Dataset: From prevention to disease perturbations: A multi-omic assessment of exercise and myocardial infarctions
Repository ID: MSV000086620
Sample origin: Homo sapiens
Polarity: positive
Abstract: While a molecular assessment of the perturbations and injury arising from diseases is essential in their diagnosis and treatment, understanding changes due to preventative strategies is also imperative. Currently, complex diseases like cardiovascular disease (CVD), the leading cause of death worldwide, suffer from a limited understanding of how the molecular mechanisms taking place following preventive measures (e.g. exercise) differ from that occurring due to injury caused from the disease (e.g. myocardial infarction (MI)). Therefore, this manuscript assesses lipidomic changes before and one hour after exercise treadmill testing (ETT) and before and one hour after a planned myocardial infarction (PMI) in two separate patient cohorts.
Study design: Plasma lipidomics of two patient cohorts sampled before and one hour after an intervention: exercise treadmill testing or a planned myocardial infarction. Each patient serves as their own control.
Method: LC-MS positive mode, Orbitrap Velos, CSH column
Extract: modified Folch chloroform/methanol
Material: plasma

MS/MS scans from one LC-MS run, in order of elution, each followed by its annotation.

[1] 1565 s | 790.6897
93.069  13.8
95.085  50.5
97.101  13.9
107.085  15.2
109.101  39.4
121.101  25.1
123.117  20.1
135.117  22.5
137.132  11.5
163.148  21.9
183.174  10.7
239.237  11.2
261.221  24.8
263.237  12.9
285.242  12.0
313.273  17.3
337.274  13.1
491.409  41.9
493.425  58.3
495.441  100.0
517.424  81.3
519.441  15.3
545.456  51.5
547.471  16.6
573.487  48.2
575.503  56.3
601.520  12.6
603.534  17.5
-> Peaks explained: 575.503 C37H67O4+, 517.424 C33H57O4+, 495.441 C31H59O4+, 493.425 C31H57O4+. Lipid: TG 46:3 (C49H88O6, [M+NH4]+).

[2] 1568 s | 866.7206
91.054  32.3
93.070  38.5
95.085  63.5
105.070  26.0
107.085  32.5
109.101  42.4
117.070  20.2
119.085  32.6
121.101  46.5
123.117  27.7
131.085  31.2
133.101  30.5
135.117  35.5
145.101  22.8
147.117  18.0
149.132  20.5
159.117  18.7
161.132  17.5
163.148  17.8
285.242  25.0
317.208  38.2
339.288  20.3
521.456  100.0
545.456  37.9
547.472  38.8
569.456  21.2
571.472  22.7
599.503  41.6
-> Peaks explained: 599.503 C39H67O4+, 547.472 C35H63O4+, 521.456 C33H61O4+, 121.101 C9H13+, 109.101 C8H13+, 95.085 C7H11+. [M+NH4]+ of TG 52:7, C55H92O6 (rule-based lipid annotation). Sum composition; the individual chains are not resolved.

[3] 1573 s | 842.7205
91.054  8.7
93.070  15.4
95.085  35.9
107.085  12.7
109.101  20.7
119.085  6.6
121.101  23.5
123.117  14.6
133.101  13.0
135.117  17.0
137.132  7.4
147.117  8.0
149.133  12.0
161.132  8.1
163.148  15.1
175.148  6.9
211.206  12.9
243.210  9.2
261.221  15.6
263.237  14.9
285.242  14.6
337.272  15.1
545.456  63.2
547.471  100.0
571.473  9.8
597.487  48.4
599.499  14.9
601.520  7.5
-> Assigned ions: 547.471 C35H63O4+, 545.456 C35H61O4+. triacylglycerol; TG 50:5; C53H92O6; [M+NH4]+.

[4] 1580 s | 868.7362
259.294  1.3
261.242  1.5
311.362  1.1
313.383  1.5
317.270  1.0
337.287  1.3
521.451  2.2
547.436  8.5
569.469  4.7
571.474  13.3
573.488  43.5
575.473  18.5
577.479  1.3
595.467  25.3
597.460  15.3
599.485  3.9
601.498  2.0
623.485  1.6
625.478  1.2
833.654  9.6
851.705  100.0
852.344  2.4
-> Fragment formulas: 573.488 C37H65O4+, 571.474 C37H63O4+. Level 3: TG 52:6 | C55H94O6 | [M+NH4]+.

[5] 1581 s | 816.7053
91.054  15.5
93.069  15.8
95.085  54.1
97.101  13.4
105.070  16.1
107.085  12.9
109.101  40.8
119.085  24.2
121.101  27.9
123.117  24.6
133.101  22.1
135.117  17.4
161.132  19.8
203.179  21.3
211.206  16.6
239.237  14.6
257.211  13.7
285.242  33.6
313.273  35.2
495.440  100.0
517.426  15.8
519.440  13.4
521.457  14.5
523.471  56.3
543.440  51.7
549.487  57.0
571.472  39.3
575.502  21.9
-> Assigned ions: 549.487 C35H65O4+, 523.471 C33H63O4+, 495.440 C31H59O4+. triacylglycerol; TG 48:4; C51H90O6; [M+NH4]+.

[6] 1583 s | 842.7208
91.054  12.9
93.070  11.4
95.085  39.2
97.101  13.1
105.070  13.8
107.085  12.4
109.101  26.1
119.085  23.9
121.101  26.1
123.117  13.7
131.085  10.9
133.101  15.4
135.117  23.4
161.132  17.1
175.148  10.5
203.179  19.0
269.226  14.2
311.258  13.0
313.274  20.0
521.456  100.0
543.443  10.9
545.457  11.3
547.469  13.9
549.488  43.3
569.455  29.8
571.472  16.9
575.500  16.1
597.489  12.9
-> Peaks explained: 549.488 C35H65O4+, 521.456 C33H61O4+, 95.085 C7H11+. triacylglycerol; TG 50:5; C53H92O6; [M+NH4]+.

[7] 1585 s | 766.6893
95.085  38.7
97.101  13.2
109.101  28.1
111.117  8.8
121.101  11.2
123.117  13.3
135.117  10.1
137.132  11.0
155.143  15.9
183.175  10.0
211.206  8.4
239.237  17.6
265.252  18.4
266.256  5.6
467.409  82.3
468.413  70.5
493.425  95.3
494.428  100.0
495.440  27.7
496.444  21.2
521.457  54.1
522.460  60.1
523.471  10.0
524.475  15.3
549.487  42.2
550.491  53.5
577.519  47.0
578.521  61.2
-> Main product ions: 493.425 C31H57O4+, 467.409 C29H55O4+. [M+NH4]+ of TG 44:1, C47H88O6 (rule-based lipid annotation).

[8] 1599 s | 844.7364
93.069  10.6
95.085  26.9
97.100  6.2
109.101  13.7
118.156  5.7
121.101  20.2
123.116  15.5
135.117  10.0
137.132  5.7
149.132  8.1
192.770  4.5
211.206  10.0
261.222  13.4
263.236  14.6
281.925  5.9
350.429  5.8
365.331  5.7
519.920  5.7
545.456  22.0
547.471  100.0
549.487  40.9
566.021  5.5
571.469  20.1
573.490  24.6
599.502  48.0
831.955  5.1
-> Fragment formulas: 599.502 C39H67O4+, 549.487 C35H65O4+, 547.471 C35H63O4+, 545.456 C35H61O4+, 121.101 C9H13+, 95.085 C7H11+. Level 3: TG 50:4 | C53H94O6 | [M+NH4]+. Sum composition; the individual chains are not resolved.

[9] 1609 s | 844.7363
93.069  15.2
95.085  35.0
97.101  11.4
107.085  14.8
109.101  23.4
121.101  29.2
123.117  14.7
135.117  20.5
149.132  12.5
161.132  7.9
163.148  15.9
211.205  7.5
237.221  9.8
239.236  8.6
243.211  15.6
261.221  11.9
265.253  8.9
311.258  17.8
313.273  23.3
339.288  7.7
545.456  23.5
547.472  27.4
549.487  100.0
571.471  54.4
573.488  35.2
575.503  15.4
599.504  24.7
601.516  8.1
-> Assigned ions: 573.488 C37H65O4+, 571.471 C37H63O4+, 549.487 C35H65O4+, 547.472 C35H63O4+, 121.101 C9H13+, 95.085 C7H11+. Level 3: TG 50:4 | C53H94O6 | [M+NH4]+.

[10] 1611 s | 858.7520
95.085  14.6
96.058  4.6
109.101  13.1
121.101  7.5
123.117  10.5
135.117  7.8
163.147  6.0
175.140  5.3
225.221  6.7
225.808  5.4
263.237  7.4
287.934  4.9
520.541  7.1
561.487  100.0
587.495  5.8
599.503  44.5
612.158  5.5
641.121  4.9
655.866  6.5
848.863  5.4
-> Fragment formulas: 599.503 C39H67O4+, 561.487 C36H65O4+. [M+NH4]+ of TG 51:4, C54H96O6 (rule-based lipid annotation).

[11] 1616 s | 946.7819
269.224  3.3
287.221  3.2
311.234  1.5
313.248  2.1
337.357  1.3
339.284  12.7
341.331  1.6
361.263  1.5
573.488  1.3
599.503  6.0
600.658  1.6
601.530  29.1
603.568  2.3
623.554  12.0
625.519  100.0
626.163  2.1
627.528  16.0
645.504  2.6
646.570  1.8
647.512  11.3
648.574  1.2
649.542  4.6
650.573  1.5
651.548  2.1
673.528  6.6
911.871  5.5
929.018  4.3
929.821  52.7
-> Assigned ions: 625.519 C41H69O4+, 623.554 C46H71+, 599.503 C39H67O4+. Tentative composition C61H104NO6+.

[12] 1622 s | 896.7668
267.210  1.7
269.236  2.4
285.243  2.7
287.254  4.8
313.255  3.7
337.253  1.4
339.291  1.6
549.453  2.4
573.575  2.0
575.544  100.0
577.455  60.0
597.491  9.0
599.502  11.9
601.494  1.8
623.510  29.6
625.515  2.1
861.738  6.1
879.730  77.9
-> The ion is C57H102NO6+. Class: Glycerolipids. Confidence 0.98.

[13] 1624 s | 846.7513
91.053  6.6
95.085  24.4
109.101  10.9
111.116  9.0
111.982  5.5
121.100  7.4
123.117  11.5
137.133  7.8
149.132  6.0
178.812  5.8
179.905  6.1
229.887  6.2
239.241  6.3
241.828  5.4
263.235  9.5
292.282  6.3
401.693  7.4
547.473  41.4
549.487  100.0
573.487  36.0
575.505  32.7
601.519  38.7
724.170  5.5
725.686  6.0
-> Assigned ions: 601.519 C39H69O4+, 573.487 C37H65O4+, 549.487 C35H65O4+, 547.473 C35H63O4+. [M+NH4]+ of TG 50:3, C53H96O6 (rule-based lipid annotation). Sum composition; the individual chains are not resolved.

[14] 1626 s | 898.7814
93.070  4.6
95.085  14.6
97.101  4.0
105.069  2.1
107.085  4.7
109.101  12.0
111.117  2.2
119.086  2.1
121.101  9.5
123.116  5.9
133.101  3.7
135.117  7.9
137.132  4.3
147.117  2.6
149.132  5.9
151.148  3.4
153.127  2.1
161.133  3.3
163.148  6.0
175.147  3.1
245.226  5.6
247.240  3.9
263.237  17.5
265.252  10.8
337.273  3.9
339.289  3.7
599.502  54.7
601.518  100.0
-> Fragment formulas: 601.518 C39H69O4+, 599.502 C39H67O4+, 263.237 C18H31O+, 95.085 C7H11+. [M+NH4]+ of TG 54:5, C57H100O6 (rule-based lipid annotation).

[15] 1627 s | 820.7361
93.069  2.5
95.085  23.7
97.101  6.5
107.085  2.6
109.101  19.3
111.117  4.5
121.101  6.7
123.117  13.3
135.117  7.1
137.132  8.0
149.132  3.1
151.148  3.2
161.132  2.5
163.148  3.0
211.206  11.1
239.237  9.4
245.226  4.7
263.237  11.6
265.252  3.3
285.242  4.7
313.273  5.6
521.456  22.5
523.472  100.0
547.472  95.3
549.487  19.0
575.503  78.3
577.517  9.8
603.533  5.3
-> Assigned ions: 575.503 C37H67O4+, 547.472 C35H63O4+, 523.472 C33H63O4+, 521.456 C33H61O4+, 109.101 C8H13+, 95.085 C7H11+. [M+NH4]+ of TG 48:2, C51H94O6 (rule-based lipid annotation).

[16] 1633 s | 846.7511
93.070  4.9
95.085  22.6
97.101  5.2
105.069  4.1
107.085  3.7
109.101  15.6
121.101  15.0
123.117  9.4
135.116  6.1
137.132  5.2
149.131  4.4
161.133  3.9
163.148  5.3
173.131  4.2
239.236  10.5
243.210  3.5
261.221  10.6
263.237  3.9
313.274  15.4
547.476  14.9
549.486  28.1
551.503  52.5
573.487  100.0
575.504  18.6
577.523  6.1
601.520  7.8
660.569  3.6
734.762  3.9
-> Fragments: 573.487 C37H65O4+, 551.503 C35H67O4+. [M+NH4]+ of TG 50:3, C53H96O6 (rule-based lipid annotation). Only the total of carbons and double bonds is known.

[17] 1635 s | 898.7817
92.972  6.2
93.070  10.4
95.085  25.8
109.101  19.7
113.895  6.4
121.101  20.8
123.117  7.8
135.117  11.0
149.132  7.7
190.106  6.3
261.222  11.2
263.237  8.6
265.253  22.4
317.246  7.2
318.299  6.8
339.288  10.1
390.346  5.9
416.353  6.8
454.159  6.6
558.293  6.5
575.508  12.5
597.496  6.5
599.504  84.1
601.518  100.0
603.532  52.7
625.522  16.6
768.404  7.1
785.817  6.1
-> Assigned ions: 603.532 C39H71O4+, 601.518 C39H69O4+, 599.504 C39H67O4+. Level 3: TG 54:5 | C57H100O6 | [M+NH4]+.

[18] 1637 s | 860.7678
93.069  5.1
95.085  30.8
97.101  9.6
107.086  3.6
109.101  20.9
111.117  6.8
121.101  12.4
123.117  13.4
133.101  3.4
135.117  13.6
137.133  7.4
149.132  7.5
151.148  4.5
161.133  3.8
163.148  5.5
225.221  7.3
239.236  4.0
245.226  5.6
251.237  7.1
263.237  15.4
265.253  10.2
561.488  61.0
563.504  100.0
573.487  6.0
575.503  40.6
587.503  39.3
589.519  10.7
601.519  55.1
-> Fragment formulas: 601.519 C39H69O4+, 563.504 C36H67O4+, 561.488 C36H65O4+. Level 3: TG 51:3 | C54H98O6 | [M+NH4]+.

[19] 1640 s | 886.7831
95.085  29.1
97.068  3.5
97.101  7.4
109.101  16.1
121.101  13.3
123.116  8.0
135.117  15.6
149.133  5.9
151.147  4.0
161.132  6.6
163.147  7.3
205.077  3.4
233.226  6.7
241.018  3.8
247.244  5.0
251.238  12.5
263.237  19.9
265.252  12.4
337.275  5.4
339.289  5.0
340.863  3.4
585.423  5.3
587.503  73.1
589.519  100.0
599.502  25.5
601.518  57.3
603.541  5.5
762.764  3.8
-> Peaks explained: 601.518 C39H69O4+, 589.519 C38H69O4+, 587.503 C38H67O4+, 95.085 C7H11+. Lipid: TG 53:4 (C56H100O6, [M+NH4]+).

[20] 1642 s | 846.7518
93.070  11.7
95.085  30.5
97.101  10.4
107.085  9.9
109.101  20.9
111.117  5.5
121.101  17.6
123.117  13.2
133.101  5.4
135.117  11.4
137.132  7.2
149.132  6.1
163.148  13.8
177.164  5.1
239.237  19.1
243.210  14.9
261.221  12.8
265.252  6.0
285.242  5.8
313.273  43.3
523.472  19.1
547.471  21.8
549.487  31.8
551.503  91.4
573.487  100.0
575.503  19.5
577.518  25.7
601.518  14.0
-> Peaks explained: 577.518 C37H69O4+, 573.487 C37H65O4+, 551.503 C35H67O4+, 549.487 C35H65O4+, 313.273 C19H37O3+, 95.085 C7H11+. triacylglycerol; TG 50:3; C53H96O6; [M+NH4]+.

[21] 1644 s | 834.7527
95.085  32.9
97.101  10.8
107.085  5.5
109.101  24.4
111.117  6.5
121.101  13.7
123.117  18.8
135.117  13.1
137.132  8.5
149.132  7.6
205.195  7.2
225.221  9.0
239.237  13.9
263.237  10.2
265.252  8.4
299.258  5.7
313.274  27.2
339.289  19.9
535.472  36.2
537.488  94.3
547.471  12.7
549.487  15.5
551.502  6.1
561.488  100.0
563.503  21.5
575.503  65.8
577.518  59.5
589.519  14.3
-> Peaks explained: 577.518 C37H69O4+, 575.503 C37H67O4+, 561.488 C36H65O4+, 537.488 C34H65O4+. Level 3: TG 49:2 | C52H96O6 | [M+NH4]+.

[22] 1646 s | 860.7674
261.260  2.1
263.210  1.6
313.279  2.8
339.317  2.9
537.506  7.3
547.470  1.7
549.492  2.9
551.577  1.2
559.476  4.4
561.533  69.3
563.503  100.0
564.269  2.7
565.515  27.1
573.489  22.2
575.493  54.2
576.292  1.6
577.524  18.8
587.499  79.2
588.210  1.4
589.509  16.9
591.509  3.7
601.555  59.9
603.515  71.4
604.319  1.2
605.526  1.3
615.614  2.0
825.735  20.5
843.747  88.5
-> Fragments: 843.747 C54H99O6+, 601.555 C40H73O3+, 573.489 C37H65O4+, 563.503 C36H67O4+. Level 3: TG 51:3 | C54H98O6 | [M+NH4]+.
